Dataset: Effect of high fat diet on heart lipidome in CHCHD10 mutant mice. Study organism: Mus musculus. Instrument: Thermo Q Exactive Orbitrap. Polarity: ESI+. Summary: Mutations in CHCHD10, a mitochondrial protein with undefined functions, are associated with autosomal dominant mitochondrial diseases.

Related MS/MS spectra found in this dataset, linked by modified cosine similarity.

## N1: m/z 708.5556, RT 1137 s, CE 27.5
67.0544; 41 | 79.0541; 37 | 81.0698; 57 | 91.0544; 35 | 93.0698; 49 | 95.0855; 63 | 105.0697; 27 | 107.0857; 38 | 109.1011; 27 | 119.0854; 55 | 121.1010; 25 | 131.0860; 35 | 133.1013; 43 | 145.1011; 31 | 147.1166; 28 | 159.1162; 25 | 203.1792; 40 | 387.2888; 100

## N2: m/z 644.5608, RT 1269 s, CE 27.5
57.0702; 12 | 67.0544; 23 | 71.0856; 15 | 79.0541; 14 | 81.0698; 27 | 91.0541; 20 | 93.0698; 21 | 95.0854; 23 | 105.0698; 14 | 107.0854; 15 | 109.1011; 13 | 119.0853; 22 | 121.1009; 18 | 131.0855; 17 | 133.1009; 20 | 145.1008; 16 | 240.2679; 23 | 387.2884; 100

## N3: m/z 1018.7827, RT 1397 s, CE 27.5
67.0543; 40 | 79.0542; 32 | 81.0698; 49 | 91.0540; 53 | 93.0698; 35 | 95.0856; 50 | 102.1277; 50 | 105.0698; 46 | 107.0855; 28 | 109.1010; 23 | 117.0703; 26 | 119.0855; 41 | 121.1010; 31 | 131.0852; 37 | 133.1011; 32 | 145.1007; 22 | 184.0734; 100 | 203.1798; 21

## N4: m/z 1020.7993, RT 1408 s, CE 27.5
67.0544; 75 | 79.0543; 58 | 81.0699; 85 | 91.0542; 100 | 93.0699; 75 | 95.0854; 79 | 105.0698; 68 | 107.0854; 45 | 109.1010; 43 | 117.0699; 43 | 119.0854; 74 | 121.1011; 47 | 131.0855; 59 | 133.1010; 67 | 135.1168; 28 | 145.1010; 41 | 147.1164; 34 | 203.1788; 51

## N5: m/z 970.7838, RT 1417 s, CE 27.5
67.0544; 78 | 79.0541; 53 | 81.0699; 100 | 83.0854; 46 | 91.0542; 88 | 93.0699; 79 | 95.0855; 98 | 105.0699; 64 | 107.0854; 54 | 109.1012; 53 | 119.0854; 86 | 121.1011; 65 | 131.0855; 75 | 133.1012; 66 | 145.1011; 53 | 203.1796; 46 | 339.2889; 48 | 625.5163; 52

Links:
N4 vs N5: delta m/z 50.0155, +C4H2
N5 vs N1: delta m/z 262.2282, +C18H30O
N4 vs N3: delta m/z 2.0167, +H2
N1 vs N2: delta m/z 63.9948, +C4O

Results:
N5: Best ion formula, uncertain: C63H104NO6+.
N4: The ion is C67H106NO6+. Class: Glycerolipids.
N1: Ion C45H74NO5+, likely [M+NH4]+ of C45H70O5; structure open. Class: Glycerolipids.
N3: Precursor ion composition C67H104NO6+; no structure assigned.
N2: The ion is C41H74NO4+. Class: Glycerolipids.
